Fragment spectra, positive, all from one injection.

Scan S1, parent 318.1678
strong (>30%): 132.103 [C6H14NO2+] 187.074 [C7H11N2O4+] 159.078 [C6H11N2O3+] 316.188 201.126 [C9H17N2O3+] 318.164 [C13H24N3O6+ (precursor)] 86.097 [C5H12N+] 173.128 [C8H17N2O2+] 189.124 [C8H17N2O3+] 143.118 [C7H15N2O+] 141.068 [C6H9N2O2+]
medium (5-30%): 212.093 [C10H14NO4+] 189.086 [C7H13N2O4+] 186.089 [C7H12N3O3+] 188.072 [C11H10NO2+] 300.160 [C13H22N3O5+ (H2O lost)] 299.174 203.105 [C8H15N2O4+] 116.071 [C5H10NO2+] 169.064 [C12H9O+] 124.040 [C6H6NO2+] 254.145
Likely formula C13H23N3O6 ([M+H]+, ion C13H24N3O6+). Confidence 0.96. Retention 112 s.

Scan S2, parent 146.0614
strong (>30%): 146.061 [C9H8NO+ (precursor)] 118.065 [C8H8N+ (CO lost)]
medium (5-30%): 119.069
weak (<5%): 99.044 117.057 91.054 120.082 75.029 130.082
Ion formula C9H8NO+; adduct and structure open. Confidence 1.00. Retention 112 s.

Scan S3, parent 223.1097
strong (>30%): 166.087 [C9H12NO2+ (C2H3NO lost)] 120.081 [C8H10N+] 223.109 [C11H15N2O3+ (precursor)] 177.103 [C10H13N2O+ (CH2O2 lost)]
medium (5-30%): 167.091 129.103 147.114 205.099 [C11H13N2O2+ (H2O lost)] 149.060 [C9H9O2+ (C2H6N2O lost)] 146.070 120.045 84.079 130.086 182.084 116.074 202.018 201.097
weak (<5%): 121.086 179.128 143.118 205.136 165.980
Tentative: Glycyl-L-phenylalanine (C11H14N2O3, [M+H]+), NCC(=O)NC(Cc1ccccc1)C(=O)O, or a close isomer. Class: Organic acids and derivatives > Carboxylic acids and derivatives. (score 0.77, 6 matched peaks). Retention 113 s.

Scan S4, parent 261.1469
strong (>30%): 261.147 [C11H21N2O5+ (precursor)] 132.103 [C6H14NO2+] 86.096 [C5H12N+]
medium (5-30%): 244.119 [C11H18NO5+ (NH3 lost)] 189.125 130.050 [C5H8NO3+] 84.044 [C4H6NO+] 242.149 133.106 129.066 143.119 245.094 215.144
weak (<5%): 198.115 [C10H16NO3+ (CH5NO2 lost)] 159.092 243.135 [C11H19N2O4+ (H2O lost)] 147.117 101.071 251.153 197.131 199.119 246.114
[M+H]+ of C11H20N2O5. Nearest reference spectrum gamma-Glutamylleucine, CC(C)CC(N=C(O)CCC(N)C(=O)O)C(=O)O; the fit is partial, so an isomer is as likely. (Organic acids and derivatives > Carboxylic acids and derivatives). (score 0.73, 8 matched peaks). Retention 114 s.

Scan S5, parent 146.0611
strong (>30%): 146.061 [C9H8NO+ (precursor)] 118.066 [C8H8N+ (CO lost)]
medium (5-30%): 117.059
weak (<5%): 119.075 133.960 122.974 127.041 100.046 99.061 144.048
Ion formula C9H8NO+; adduct and structure open. Confidence 1.00. Retention 114 s.

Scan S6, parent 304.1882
strong (>30%): 187.108 [C8H15N2O3+] 159.115 [C7H15N2O2+] 302.201 213.163 [C11H21N2O2+ (C2H5NO3 lost)] 185.166 [C10H21N2O+] 86.096 [C5H12N+]
medium (5-30%): 304.189 [C13H26N3O5+ (precursor)] 173.090 102.092 [C5H12NO+] 214.166 145.096 [C6H13N2O2+] 160.116 130.068 285.093 233.152 [C10H21N2O4+ (C3H5NO lost)] 113.071 [C5H9N2O+] 215.142 [C10H19N2O3+ (C3H7NO2 lost)] 118.087 [C5H12NO2+] 175.121 136.077 [C8H10NO+] 116.071 [C5H10NO2+] 84.079 [C5H10N+]
Likely formula C13H25N3O5 ([M+H]+, ion C13H26N3O5+). Confidence 0.91. Retention 114 s.

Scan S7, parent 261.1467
strong (>30%): 261.146 [C11H21N2O5+ (precursor)] 132.103 [C6H14NO2+] 86.096 [C5H12N+]
medium (5-30%): 198.115 [C10H16NO3+ (CH5NO2 lost)] 84.044 [C4H6NO+] 130.051 [C5H8NO3+] 244.122 [C11H18NO5+ (NH3 lost)] 243.135 [C11H19N2O4+ (H2O lost)] 189.126
weak (<5%): 116.070 133.105 170.119 [C9H16NO2+ (C2H5NO3 lost)] 242.149 87.098 215.142 251.145 144.085 159.091 259.176 129.068 84.079 120.084
Level 3: C11H20N2O5 | [M+H]+ | gamma-Glutamylleucine or isomer | CC(C)CC(N=C(O)CCC(N)C(=O)O)C(=O)O. Compound class: Organic acids and derivatives / Carboxylic acids and derivatives. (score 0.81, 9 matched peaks). Retention 115 s.

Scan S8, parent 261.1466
strong (>30%): 261.146 [C11H21N2O5+ (precursor)] 132.103 [C6H14NO2+] 86.096 [C5H12N+]
medium (5-30%): 84.044 [C4H6NO+] 244.120 [C11H18NO5+ (NH3 lost)] 198.113 [C10H16NO3+ (CH5NO2 lost)] 130.051 [C5H8NO3+] 189.127
weak (<5%): 215.141 [C10H19N2O3+ (CH2O2 lost)] 133.105 199.120 87.099 129.064 243.136 [C11H19N2O4+ (H2O lost)] 259.181 170.121 150.057 200.134 142.054 130.087 84.083 242.158
Likely formula C11H20N2O5 ([M+H]+, ion C11H21N2O5+). Confidence 0.75. Retention 116 s.
Candidates for C11H20N2O5 [M+H]+, with the chance of each: gamma-Glutamylleucine, CC(C)CC(NC(=O)CCC(N)C(=O)O)C(=O)O: 0.14; gamma-Glu-Ile, CCC(C)C(NC(=O)CCC(N)C(=O)O)C(=O)O: 0.08; none of these: 0.78

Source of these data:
Sample origin: Mus musculus
Instrument: maXis
Preparation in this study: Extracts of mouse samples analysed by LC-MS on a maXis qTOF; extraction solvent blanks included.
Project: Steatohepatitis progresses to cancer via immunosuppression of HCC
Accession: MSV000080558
